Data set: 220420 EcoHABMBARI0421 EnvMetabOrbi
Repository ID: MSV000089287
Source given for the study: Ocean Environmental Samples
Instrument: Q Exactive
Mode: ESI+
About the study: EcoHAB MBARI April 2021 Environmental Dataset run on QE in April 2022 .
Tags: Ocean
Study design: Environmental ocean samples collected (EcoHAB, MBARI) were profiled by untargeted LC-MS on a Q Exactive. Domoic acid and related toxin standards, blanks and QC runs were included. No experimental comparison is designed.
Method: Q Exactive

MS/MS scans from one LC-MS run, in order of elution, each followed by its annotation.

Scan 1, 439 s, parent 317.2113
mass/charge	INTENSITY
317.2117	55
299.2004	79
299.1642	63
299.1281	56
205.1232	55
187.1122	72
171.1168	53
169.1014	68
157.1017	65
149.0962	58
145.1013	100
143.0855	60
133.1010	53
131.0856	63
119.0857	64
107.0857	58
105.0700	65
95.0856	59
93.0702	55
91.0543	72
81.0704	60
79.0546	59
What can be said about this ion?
C20H29O3+; most likely C20H28O3 as [M+H]+. No structure assigned. (p = 0.72).
Annotated peaks: 317.2117 precursor | 299.2004 C20H27O2+ (H2O lost) | 205.1232 C13H17O2+ | 187.1122 C13H15O+ | 171.1168 C13H15+ | 169.1014 C13H13+ | 157.1017 C12H13+ | 149.0962 C10H13O+ | 145.1013 C11H13+ | 143.0855 C11H11+ | 133.1010 C10H13+ | 131.0856 C10H11+ | 119.0857 C9H11+ | 107.0857 C8H11+ | 105.0700 C8H9+ | 95.0856 C7H11+ | 93.0702 C7H9+ | 91.0543 C7H7+ | 81.0704 C6H9+ | 79.0546 C6H7+

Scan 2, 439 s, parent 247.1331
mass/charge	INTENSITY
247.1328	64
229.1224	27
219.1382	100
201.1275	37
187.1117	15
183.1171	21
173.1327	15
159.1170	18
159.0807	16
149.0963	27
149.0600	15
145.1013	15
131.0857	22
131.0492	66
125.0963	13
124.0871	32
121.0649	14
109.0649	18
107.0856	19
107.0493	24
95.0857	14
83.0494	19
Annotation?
Ion formula C15H19O3+; adduct and structure open. (p = 1.00).
Annotated peaks: 247.1328 precursor | 229.1224 C15H17O2+ (H2O lost) | 219.1382 C14H19O2+ (CO lost) | 201.1275 C14H17O+ (CH2O2 lost) | 187.1117 C13H15O+ (C2H4O2 lost) | 183.1171 C14H15+ (CH2O2 + H2O lost) | 173.1327 C13H17+ (C2H2O3 lost) | 159.1170 C12H15+ (C3H4O3 lost) | 159.0807 C11H11O+ (C4H8O2 lost) | 149.0963 C10H13O+ (C5H6O2 lost) | 149.0600 C9H9O2+ (C6H10O lost) | 145.1013 C11H13+ | 131.0857 C10H11+ | 131.0492 C9H7O+ | 125.0963 C8H13O+ | 121.0649 C8H9O+ | 109.0649 C7H9O+ | 107.0856 C8H11+ | 107.0493 C7H7O+ | 95.0857 C7H11+ | 83.0494 C5H7O+

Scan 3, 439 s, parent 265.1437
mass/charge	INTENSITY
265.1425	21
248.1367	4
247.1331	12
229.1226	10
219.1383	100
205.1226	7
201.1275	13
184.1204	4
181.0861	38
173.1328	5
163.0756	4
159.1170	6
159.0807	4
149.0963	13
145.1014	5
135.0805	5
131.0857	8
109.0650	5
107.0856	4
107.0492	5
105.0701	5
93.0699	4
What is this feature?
C15H21O4+; most likely C15H20O4 as [M+H]+. No structure assigned. (p = 0.92).
Annotated peaks: 265.1425 precursor | 247.1331 C15H19O3+ (H2O lost) | 229.1226 C15H17O2+ (2 H2O lost) | 219.1383 C14H19O2+ (CH2O2 lost) | 205.1226 C13H17O2+ (C2H4O2 lost) | 201.1275 C14H17O+ (CH2O2 + H2O lost) | 181.0861 C10H13O3+ (C5H8O lost) | 173.1328 C13H17+ (C2H4O4 lost) | 163.0756 C10H11O2+ | 159.1170 C12H15+ | 159.0807 C11H11O+ | 149.0963 C10H13O+ | 145.1014 C11H13+ | 135.0805 C9H11O+ | 131.0857 C10H11+ | 109.0650 C7H9O+ | 107.0856 C8H11+ | 107.0492 C7H7O+ | 105.0701 C8H9+ | 93.0699 C7H9+
Structure candidates for C15H20O4 [M+H]+, most likely first: 0.07 C=C1C(=O)OCC1CC=C(C)CC1CC(C)C(=O)O1 | 0.04 CC(C(=O)O)=C1CCC2(C)CCC(=O)C(C)C2C1=O | 0.89 none of these

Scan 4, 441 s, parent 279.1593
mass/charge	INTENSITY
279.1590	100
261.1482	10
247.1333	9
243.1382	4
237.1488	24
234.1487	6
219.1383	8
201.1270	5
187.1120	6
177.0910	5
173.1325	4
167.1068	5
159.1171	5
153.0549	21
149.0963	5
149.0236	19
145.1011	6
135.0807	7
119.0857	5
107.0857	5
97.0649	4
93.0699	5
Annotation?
Ion formula C16H23O4+; adduct and structure open. (p = 0.99).
Annotated peaks: 279.1590 precursor | 261.1482 C16H21O3+ (H2O lost) | 247.1333 C15H19O3+ (CH4O lost) | 243.1382 C16H19O2+ (2 H2O lost) | 237.1488 C14H21O3+ (C2H2O lost) | 219.1383 C14H19O2+ (C2H4O2 lost) | 201.1270 C14H17O+ (C2H6O3 lost) | 187.1120 C13H15O+ (C3H8O3 lost) | 177.0910 C11H13O2+ | 173.1325 C13H17+ | 167.1068 C10H15O2+ | 159.1171 C12H15+ | 153.0549 C8H9O3+ | 149.0963 C10H13O+ | 149.0236 C8H5O3+ | 145.1011 C11H13+ | 135.0807 C9H11O+ | 119.0857 C9H11+ | 107.0857 C8H11+ | 97.0649 C6H9O+ | 93.0699 C7H9+

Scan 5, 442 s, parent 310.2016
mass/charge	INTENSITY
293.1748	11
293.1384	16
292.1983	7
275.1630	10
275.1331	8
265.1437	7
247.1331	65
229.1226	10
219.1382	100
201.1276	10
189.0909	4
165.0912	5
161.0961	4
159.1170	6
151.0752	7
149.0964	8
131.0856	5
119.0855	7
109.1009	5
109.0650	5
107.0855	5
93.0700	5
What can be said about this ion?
C17H28NO4+; most likely C17H24O4 as [M+NH4]+. No structure assigned. (p = 0.98).
Annotated peaks: 293.1748 C17H25O4+ (NH3 lost) | 265.1437 C15H21O4+ (C2H7N lost) | 247.1331 C15H19O3+ (C2H9NO lost) | 229.1226 C15H17O2+ (C2H11NO2 lost) | 219.1382 C14H19O2+ (C3H9NO2 lost) | 201.1276 C14H17O+ | 165.0912 C10H13O2+ | 161.0961 C11H13O+ | 159.1170 C12H15+ | 151.0752 C9H11O2+ | 149.0964 C10H13O+ | 131.0856 C10H11+ | 119.0855 C9H11+ | 109.1009 C8H13+ | 109.0650 C7H9O+ | 107.0855 C8H11+ | 93.0700 C7H9+

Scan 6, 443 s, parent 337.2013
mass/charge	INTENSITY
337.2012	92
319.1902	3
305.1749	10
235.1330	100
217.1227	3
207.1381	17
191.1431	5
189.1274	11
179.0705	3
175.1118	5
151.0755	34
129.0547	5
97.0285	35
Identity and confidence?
Ion formula C19H29O5+; adduct and structure open. (p = 1.00).
Annotated peaks: 337.2012 precursor | 305.1749 C18H25O4+ (CH4O lost) | 235.1330 C14H19O3+ | 207.1381 C13H19O2+ | 191.1431 C13H19O+ | 189.1274 C13H17O+ | 175.1118 C12H15O+ | 151.0755 C9H11O2+ | 129.0547 C6H9O3+ | 97.0285 C5H5O2+

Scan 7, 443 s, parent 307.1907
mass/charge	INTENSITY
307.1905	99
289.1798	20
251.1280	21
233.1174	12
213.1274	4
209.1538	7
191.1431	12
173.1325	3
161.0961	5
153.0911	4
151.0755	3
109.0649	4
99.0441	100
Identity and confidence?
Ion formula C18H27O4+; adduct and structure open. (p = 0.99).
Annotated peaks: 307.1905 precursor | 289.1798 C18H25O3+ (H2O lost) | 251.1280 C14H19O4+ (C4H8 lost) | 233.1174 C14H17O3+ (C4H10O lost) | 213.1274 C15H17O+ (C3H10O3 lost) | 209.1538 C13H21O2+ (C5H6O2 lost) | 191.1431 C13H19O+ | 161.0961 C11H13O+ | 153.0911 C9H13O2+ | 99.0441 C5H7O2+

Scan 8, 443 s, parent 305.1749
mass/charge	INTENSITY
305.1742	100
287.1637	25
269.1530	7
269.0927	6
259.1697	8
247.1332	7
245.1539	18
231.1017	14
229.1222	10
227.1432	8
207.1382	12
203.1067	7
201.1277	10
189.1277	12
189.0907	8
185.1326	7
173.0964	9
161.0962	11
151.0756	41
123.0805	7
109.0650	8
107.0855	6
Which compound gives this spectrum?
Ion formula C18H25O4+; adduct and structure open. (p = 0.99).
Annotated peaks: 305.1742 precursor | 287.1637 C18H23O3+ (H2O lost) | 269.1530 C18H21O2+ (2 H2O lost) | 259.1697 C17H23O2+ (CH2O2 lost) | 247.1332 C15H19O3+ (C3H6O lost) | 245.1539 C16H21O2+ (C2H4O2 lost) | 231.1017 C14H15O3+ (C4H10O lost) | 229.1222 C15H17O2+ (C3H8O2 lost) | 227.1432 C16H19O+ (C2H6O3 lost) | 207.1382 C13H19O2+ (C5H6O2 lost) | 203.1067 C13H15O2+ | 201.1277 C14H17O+ | 189.1277 C13H17O+ | 189.0907 C12H13O2+ | 185.1326 C14H17+ | 173.0964 C12H13O+ | 161.0962 C11H13O+ | 151.0756 C9H11O2+ | 123.0805 C8H11O+ | 109.0650 C7H9O+ | 107.0855 C8H11+

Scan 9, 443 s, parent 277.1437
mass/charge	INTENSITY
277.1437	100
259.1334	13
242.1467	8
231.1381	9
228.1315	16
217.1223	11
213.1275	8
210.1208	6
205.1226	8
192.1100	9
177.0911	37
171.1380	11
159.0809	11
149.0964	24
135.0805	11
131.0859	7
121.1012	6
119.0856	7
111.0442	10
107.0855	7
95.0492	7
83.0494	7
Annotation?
Ion formula C16H21O4+; adduct and structure open. (p = 0.99).
Annotated peaks: 277.1437 precursor | 259.1334 C16H19O3+ (H2O lost) | 231.1381 C15H19O2+ (CH2O2 lost) | 217.1223 C14H17O2+ (C2H4O2 lost) | 213.1275 C15H17O+ (CH2O2 + H2O lost) | 205.1226 C13H17O2+ (C3H4O2 lost) | 177.0911 C11H13O2+ | 159.0809 C11H11O+ | 149.0964 C10H13O+ | 135.0805 C9H11O+ | 131.0859 C10H11+ | 121.1012 C9H13+ | 119.0856 C9H11+ | 111.0442 C6H7O2+ | 107.0855 C8H11+ | 95.0492 C6H7O+ | 83.0494 C5H7O+

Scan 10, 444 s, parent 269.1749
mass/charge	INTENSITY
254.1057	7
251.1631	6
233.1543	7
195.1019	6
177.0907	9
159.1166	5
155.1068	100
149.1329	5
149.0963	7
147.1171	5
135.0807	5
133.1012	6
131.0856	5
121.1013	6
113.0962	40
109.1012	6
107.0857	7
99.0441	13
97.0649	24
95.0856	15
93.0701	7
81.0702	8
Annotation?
C15H25O4+; most likely C15H24O4 as [M+H]+. No structure assigned. (p = 0.79).
Annotated peaks: 233.1543 C15H21O2+ (2 H2O lost) | 195.1019 C11H15O3+ (C4H10O lost) | 159.1166 C12H15+ | 155.1068 C9H15O2+ | 149.1329 C11H17+ | 149.0963 C10H13O+ | 147.1171 C11H15+ | 135.0807 C9H11O+ | 133.1012 C10H13+ | 131.0856 C10H11+ | 121.1013 C9H13+ | 113.0962 C7H13O+ | 109.1012 C8H13+ | 107.0857 C8H11+ | 99.0441 C5H7O2+ | 97.0649 C6H9O+ | 95.0856 C7H11+ | 93.0701 C7H9+ | 81.0702 C6H9+

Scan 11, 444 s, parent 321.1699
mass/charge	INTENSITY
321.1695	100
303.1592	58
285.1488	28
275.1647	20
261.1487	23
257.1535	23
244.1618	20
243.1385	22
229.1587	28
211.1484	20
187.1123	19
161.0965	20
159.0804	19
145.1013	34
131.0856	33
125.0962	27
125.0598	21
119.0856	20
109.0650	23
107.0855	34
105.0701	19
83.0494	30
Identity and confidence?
Ion formula C18H25O5+; adduct and structure open. (p = 0.99).
Annotated peaks: 321.1695 precursor | 303.1592 C18H23O4+ (H2O lost) | 285.1488 C18H21O3+ (2 H2O lost) | 275.1647 C17H23O3+ (CH2O2 lost) | 261.1487 C16H21O3+ (C2H4O2 lost) | 257.1535 C17H21O2+ (CH2O2 + H2O lost) | 243.1385 C16H19O2+ (C2H6O3 lost) | 229.1587 C16H21O+ (C2H4O4 lost) | 211.1484 C16H19+ | 187.1123 C13H15O+ | 161.0965 C11H13O+ | 159.0804 C11H11O+ | 145.1013 C11H13+ | 131.0856 C10H11+ | 125.0962 C8H13O+ | 125.0598 C7H9O2+ | 119.0856 C9H11+ | 109.0650 C7H9O+ | 107.0855 C8H11+ | 105.0701 C8H9+ | 83.0494 C5H7O+

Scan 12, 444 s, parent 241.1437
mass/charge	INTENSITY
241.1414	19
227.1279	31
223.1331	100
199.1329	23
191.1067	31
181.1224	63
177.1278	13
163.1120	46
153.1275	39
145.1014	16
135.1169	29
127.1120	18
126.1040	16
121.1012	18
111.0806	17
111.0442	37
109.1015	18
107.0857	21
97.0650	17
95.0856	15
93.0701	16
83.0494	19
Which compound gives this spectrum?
Ion formula C13H21O4+; adduct and structure open. (p = 0.99).
Annotated peaks: 241.1414 precursor | 227.1279 C12H19O4+ (CH2 lost) | 223.1331 C13H19O3+ (H2O lost) | 199.1329 C11H19O3+ (C2H2O lost) | 191.1067 C12H15O2+ (CH6O2 lost) | 181.1224 C11H17O2+ (C2H4O2 lost) | 177.1278 C12H17O+ (CH2O2 + H2O lost) | 163.1120 C11H15O+ (C2H6O3 lost) | 153.1275 C10H17O+ (C3H4O3 lost) | 145.1014 C11H13+ (C2H8O4 lost) | 135.1169 C10H15+ | 127.1120 C8H15O+ | 121.1012 C9H13+ | 111.0806 C7H11O+ | 111.0442 C6H7O2+ | 109.1015 C8H13+ | 107.0857 C8H11+ | 97.0650 C6H9O+ | 95.0856 C7H11+ | 93.0701 C7H9+ | 83.0494 C5H7O+
Structure candidates for C13H20O4 [M+H]+, most likely first: 0.09 methyl 7-(3-hydroxy-5-oxocyclopenten-1-yl)heptanoate, COC(=O)CCCCCCC1=CC(O)CC1=O | 0.09 methyl 7-(2,5-dioxocyclopentyl)heptanoate, COC(=O)CCCCCCC1C(=O)CCC1=O | 0.04 methyl 7-(2-methyl-5-oxo-2H-furan-4-yl)heptanoate, COC(=O)CCCCCCC1=CC(C)OC1=O | 0.04 methyl 7-(4-hydroxy-5-oxocyclopenten-1-yl)heptanoate, COC(=O)CCCCCCC1=CCC(O)C1=O | 0.74 none of these

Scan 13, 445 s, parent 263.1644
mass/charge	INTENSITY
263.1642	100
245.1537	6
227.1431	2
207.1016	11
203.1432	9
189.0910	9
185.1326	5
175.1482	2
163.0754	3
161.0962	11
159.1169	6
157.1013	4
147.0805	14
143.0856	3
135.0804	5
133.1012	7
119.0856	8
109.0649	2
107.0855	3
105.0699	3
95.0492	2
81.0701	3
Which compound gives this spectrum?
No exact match. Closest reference: Terrecyclic Acid, C=C1C(=O)CC2C3CCC(C(=O)O)C12CC3(C)C ([M+H]+ 249.1485), shifted by +14.0157 (+CH2). Ion C16H23O3+, neutral C16H22O3. The link is tentative.
Annotated peaks: 263.1642 precursor | 245.1537 C16H21O2+ (H2O lost) | 227.1431 C16H19O+ (2 H2O lost) | 207.1016 C12H15O3+ (C4H8 lost) | 203.1432 C14H19O+ (C2H4O2 lost) | 189.0910 C12H13O2+ (C4H10O lost) | 185.1326 C14H17+ (C2H6O3 lost) | 175.1482 C13H19+ (C3H4O3 lost) | 161.0962 C11H13O+ | 159.1169 C12H15+ | 157.1013 C12H13+ | 147.0805 C10H11O+ | 143.0856 C11H11+ | 133.1012 C10H13+ | 119.0856 C9H11+ | 109.0649 C7H9O+ | 107.0855 C8H11+ | 105.0699 C8H9+

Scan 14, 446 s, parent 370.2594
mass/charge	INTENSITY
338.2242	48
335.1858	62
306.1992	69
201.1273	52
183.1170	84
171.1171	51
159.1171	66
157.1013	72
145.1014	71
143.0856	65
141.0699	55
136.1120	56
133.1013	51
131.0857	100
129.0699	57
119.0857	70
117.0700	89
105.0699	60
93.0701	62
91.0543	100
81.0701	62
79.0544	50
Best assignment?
Ion formula C20H36NO5+; adduct and structure open. (p = 0.97).
Annotated peaks: 201.1273 C14H17O+ | 183.1170 C14H15+ | 171.1171 C13H15+ | 159.1171 C12H15+ | 157.1013 C12H13+ | 145.1014 C11H13+ | 143.0856 C11H11+ | 141.0699 C11H9+ | 133.1013 C10H13+ | 131.0857 C10H11+ | 129.0699 C10H9+ | 119.0857 C9H11+ | 117.0700 C9H9+ | 105.0699 C8H9+ | 93.0701 C7H9+ | 91.0543 C7H7+ | 81.0701 C6H9+ | 79.0544 C6H7+

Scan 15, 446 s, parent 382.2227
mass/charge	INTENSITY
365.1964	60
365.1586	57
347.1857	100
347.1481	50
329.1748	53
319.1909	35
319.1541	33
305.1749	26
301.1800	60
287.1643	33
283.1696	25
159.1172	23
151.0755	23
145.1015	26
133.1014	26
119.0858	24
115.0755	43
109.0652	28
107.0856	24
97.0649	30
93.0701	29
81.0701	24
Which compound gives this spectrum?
C20H32NO6+; most likely C20H28O6 as [M+NH4]+. No structure assigned. (p = 0.92).
Annotated peaks: 365.1964 C20H29O6+ (NH3 lost) | 347.1857 C20H27O5+ (H2O + NH3 lost) | 329.1748 C20H25O4+ (2 H2O + NH3 lost) | 319.1909 C19H27O4+ (CH5NO2 lost) | 319.1541 C18H23O5+ (C2H9NO lost) | 305.1749 C18H25O4+ (C2H7NO2 lost) | 301.1800 C19H25O3+ (CH7NO3 lost) | 287.1643 C18H23O3+ (C2H9NO3 lost) | 283.1696 C19H23O2+ (CH9NO4 lost) | 159.1172 C12H15+ | 151.0755 C9H11O2+ | 145.1015 C11H13+ | 133.1014 C10H13+ | 119.0858 C9H11+ | 115.0755 C6H11O2+ | 109.0652 C7H9O+ | 107.0856 C8H11+ | 97.0649 C6H9O+ | 93.0701 C7H9+ | 81.0701 C6H9+

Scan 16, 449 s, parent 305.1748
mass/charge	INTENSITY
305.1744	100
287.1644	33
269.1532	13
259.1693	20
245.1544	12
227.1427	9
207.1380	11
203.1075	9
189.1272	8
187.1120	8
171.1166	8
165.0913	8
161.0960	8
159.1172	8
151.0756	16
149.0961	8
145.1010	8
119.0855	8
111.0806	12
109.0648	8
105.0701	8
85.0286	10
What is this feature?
Ion formula C18H25O4+; adduct and structure open. (p = 1.00).
Annotated peaks: 305.1744 precursor | 287.1644 C18H23O3+ (H2O lost) | 269.1532 C18H21O2+ (2 H2O lost) | 259.1693 C17H23O2+ (CH2O2 lost) | 245.1544 C16H21O2+ (C2H4O2 lost) | 227.1427 C16H19O+ (C2H6O3 lost) | 207.1380 C13H19O2+ (C5H6O2 lost) | 203.1075 C13H15O2+ | 189.1272 C13H17O+ | 187.1120 C13H15O+ | 171.1166 C13H15+ | 165.0913 C10H13O2+ | 161.0960 C11H13O+ | 159.1172 C12H15+ | 151.0756 C9H11O2+ | 149.0961 C10H13O+ | 145.1010 C11H13+ | 119.0855 C9H11+ | 111.0806 C7H11O+ | 109.0648 C7H9O+ | 105.0701 C8H9+ | 85.0286 C4H5O2+

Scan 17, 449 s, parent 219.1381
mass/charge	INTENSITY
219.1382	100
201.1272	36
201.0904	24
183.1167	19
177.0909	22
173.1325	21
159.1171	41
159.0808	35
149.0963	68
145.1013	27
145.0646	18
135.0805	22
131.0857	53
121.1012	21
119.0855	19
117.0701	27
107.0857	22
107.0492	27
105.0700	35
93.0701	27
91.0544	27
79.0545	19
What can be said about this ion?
Ion formula C14H19O2+; adduct and structure open. (p = 1.00).
Annotated peaks: 219.1382 precursor | 201.1272 C14H17O+ (H2O lost) | 183.1167 C14H15+ (2 H2O lost) | 177.0909 C11H13O2+ (C3H6 lost) | 173.1325 C13H17+ (CH2O2 lost) | 159.1171 C12H15+ (C2H4O2 lost) | 159.0808 C11H11O+ (C3H8O lost) | 149.0963 C10H13O+ (C4H6O lost) | 145.1013 C11H13+ (C3H6O2 lost) | 145.0646 C10H9O+ (C4H10O lost) | 135.0805 C9H11O+ (C5H8O lost) | 131.0857 C10H11+ (C4H8O2 lost) | 121.1012 C9H13+ (C5H6O2 lost) | 119.0855 C9H11+ | 117.0701 C9H9+ | 107.0857 C8H11+ | 107.0492 C7H7O+ | 105.0700 C8H9+ | 93.0701 C7H9+ | 91.0544 C7H7+ | 79.0545 C6H7+

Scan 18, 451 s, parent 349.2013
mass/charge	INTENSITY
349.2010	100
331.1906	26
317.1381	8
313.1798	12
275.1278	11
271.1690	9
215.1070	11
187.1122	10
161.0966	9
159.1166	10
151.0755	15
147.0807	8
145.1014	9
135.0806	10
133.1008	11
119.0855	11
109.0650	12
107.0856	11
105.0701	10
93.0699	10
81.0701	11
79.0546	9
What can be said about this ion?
C20H29O5+; most likely C20H28O5 as [M+H]+. No structure assigned. (p = 0.85).
Annotated peaks: 349.2010 precursor | 331.1906 C20H27O4+ (H2O lost) | 313.1798 C20H25O3+ (2 H2O lost) | 275.1278 C16H19O4+ (C4H10O lost) | 271.1690 C18H23O2+ (C2H6O3 lost) | 215.1070 C14H15O2+ | 187.1122 C13H15O+ | 161.0966 C11H13O+ | 159.1166 C12H15+ | 151.0755 C9H11O2+ | 147.0807 C10H11O+ | 145.1014 C11H13+ | 135.0806 C9H11O+ | 133.1008 C10H13+ | 119.0855 C9H11+ | 109.0650 C7H9O+ | 107.0856 C8H11+ | 105.0701 C8H9+ | 93.0699 C7H9+ | 81.0701 C6H9+ | 79.0546 C6H7+

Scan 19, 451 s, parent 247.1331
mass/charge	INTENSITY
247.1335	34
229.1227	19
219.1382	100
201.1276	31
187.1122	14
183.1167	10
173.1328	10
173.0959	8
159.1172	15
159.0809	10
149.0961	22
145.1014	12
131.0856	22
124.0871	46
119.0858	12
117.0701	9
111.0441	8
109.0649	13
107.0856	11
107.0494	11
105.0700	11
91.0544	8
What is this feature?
Ion formula C15H19O3+; adduct and structure open. (p = 1.00).
Annotated peaks: 247.1335 precursor | 229.1227 C15H17O2+ (H2O lost) | 219.1382 C14H19O2+ (CO lost) | 201.1276 C14H17O+ (CH2O2 lost) | 187.1122 C13H15O+ (C2H4O2 lost) | 183.1167 C14H15+ (CH2O2 + H2O lost) | 173.1328 C13H17+ (C2H2O3 lost) | 173.0959 C12H13O+ (C3H6O2 lost) | 159.1172 C12H15+ (C3H4O3 lost) | 159.0809 C11H11O+ (C4H8O2 lost) | 149.0961 C10H13O+ (C5H6O2 lost) | 145.1014 C11H13+ | 131.0856 C10H11+ | 119.0858 C9H11+ | 117.0701 C9H9+ | 111.0441 C6H7O2+ | 109.0649 C7H9O+ | 107.0856 C8H11+ | 107.0494 C7H7O+ | 105.0700 C8H9+ | 91.0544 C7H7+

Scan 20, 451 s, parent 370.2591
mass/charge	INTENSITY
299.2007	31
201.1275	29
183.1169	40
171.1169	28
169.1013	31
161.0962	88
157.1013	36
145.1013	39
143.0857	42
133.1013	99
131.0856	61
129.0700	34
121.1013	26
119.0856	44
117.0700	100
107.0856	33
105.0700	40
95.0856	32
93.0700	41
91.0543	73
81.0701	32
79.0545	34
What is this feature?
Level 3: related to the [M+NH4]+ ion of 7-hydroxy-1,4a-dimethyl-9-oxo-7-propan-2-yl-2,3,4,4b,5,6,10,10a-octahydrophenanthrene-1-carboxylic acid, CC(C)C1(O)C=C2C(=O)CC3C(C)(C(=O)O)CCCC3(C)C2CC1, with +H2O (+18.0106 Da). Ion formula C20H36NO5+. The formula is firmer than the structure.
Annotated peaks: 201.1275 C14H17O+ | 183.1169 C14H15+ | 171.1169 C13H15+ | 169.1013 C13H13+ | 161.0962 C11H13O+ | 157.1013 C12H13+ | 145.1013 C11H13+ | 143.0857 C11H11+ | 133.1013 C10H13+ | 131.0856 C10H11+ | 129.0700 C10H9+ | 121.1013 C9H13+ | 119.0856 C9H11+ | 117.0700 C9H9+ | 107.0856 C8H11+ | 105.0700 C8H9+ | 95.0856 C7H11+ | 93.0700 C7H9+ | 91.0543 C7H7+ | 81.0701 C6H9+ | 79.0545 C6H7+

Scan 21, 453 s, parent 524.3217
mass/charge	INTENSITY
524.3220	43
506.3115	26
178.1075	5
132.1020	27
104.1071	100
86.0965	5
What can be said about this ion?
Tentative composition C28H46NO8+. (p = 0.84).
Annotated peaks: 524.3220 precursor | 506.3115 C28H44NO7+ (H2O lost) | 178.1075 C7H16NO4+ | 132.1020 C6H14NO2+ | 104.1071 C5H14NO+ | 86.0965 C5H12N+

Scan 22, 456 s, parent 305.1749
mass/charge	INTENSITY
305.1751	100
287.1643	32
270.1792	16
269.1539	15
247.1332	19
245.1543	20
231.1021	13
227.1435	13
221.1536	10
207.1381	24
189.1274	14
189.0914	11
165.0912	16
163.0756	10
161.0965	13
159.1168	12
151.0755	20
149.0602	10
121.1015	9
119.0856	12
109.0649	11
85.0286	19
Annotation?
Ion formula C18H25O4+; adduct and structure open. (p = 1.00).
Annotated peaks: 305.1751 precursor | 287.1643 C18H23O3+ (H2O lost) | 269.1539 C18H21O2+ (2 H2O lost) | 247.1332 C15H19O3+ (C3H6O lost) | 245.1543 C16H21O2+ (C2H4O2 lost) | 231.1021 C14H15O3+ (C4H10O lost) | 227.1435 C16H19O+ (C2H6O3 lost) | 221.1536 C14H21O2+ (C4H4O2 lost) | 207.1381 C13H19O2+ (C5H6O2 lost) | 189.1274 C13H17O+ | 189.0914 C12H13O2+ | 165.0912 C10H13O2+ | 163.0756 C10H11O2+ | 161.0965 C11H13O+ | 159.1168 C12H15+ | 151.0755 C9H11O2+ | 149.0602 C9H9O2+ | 121.1015 C9H13+ | 119.0856 C9H11+ | 109.0649 C7H9O+ | 85.0286 C4H5O2+

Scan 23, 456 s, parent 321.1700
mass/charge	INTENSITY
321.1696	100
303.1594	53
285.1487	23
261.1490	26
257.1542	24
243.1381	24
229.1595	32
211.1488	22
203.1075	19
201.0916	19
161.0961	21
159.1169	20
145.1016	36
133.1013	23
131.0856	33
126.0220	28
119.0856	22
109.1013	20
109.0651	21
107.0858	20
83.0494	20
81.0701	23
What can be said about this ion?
Ion formula C18H25O5+; adduct and structure open. (p = 0.99).
Annotated peaks: 321.1696 precursor | 303.1594 C18H23O4+ (H2O lost) | 285.1487 C18H21O3+ (2 H2O lost) | 261.1490 C16H21O3+ (C2H4O2 lost) | 257.1542 C17H21O2+ (CH2O2 + H2O lost) | 243.1381 C16H19O2+ (C2H6O3 lost) | 229.1595 C16H21O+ (C2H4O4 lost) | 211.1488 C16H19+ | 203.1075 C13H15O2+ | 201.0916 C13H13O2+ | 161.0961 C11H13O+ | 159.1169 C12H15+ | 145.1016 C11H13+ | 133.1013 C10H13+ | 131.0856 C10H11+ | 119.0856 C9H11+ | 109.1013 C8H13+ | 109.0651 C7H9O+ | 107.0858 C8H11+ | 83.0494 C5H7O+ | 81.0701 C6H9+

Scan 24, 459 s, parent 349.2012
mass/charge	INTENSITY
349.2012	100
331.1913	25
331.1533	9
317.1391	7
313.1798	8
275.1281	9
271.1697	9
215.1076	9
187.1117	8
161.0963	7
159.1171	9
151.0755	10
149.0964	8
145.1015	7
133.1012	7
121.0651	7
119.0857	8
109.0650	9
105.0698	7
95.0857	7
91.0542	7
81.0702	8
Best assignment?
Ion formula C20H29O5+; adduct and structure open. (p = 1.00).
Annotated peaks: 349.2012 precursor | 331.1913 C20H27O4+ (H2O lost) | 313.1798 C20H25O3+ (2 H2O lost) | 275.1281 C16H19O4+ (C4H10O lost) | 271.1697 C18H23O2+ (C2H6O3 lost) | 215.1076 C14H15O2+ | 187.1117 C13H15O+ | 161.0963 C11H13O+ | 159.1171 C12H15+ | 151.0755 C9H11O2+ | 149.0964 C10H13O+ | 145.1015 C11H13+ | 133.1012 C10H13+ | 121.0651 C8H9O+ | 119.0857 C9H11+ | 109.0650 C7H9O+ | 105.0698 C8H9+ | 95.0857 C7H11+ | 91.0542 C7H7+ | 81.0702 C6H9+

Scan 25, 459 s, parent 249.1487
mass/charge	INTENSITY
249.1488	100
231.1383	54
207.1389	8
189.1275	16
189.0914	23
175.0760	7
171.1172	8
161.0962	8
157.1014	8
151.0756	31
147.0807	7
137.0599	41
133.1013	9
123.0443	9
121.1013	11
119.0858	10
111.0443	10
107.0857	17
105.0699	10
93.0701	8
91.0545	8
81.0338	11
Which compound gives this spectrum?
Ion formula C15H21O3+; adduct and structure open. (p = 1.00).
Annotated peaks: 249.1488 precursor | 231.1383 C15H19O2+ (H2O lost) | 207.1389 C13H19O2+ (C2H2O lost) | 189.1275 C13H17O+ (C2H4O2 lost) | 189.0914 C12H13O2+ (C3H8O lost) | 175.0760 C11H11O2+ (C4H10O lost) | 171.1172 C13H15+ (C2H6O3 lost) | 161.0962 C11H13O+ (C4H8O2 lost) | 157.1014 C12H13+ (C3H8O3 lost) | 151.0756 C9H11O2+ (C6H10O lost) | 147.0807 C10H11O+ | 137.0599 C8H9O2+ | 133.1013 C10H13+ | 123.0443 C7H7O2+ | 121.1013 C9H13+ | 119.0858 C9H11+ | 111.0443 C6H7O2+ | 107.0857 C8H11+ | 105.0699 C8H9+ | 93.0701 C7H9+ | 91.0545 C7H7+ | 81.0338 C5H5O+
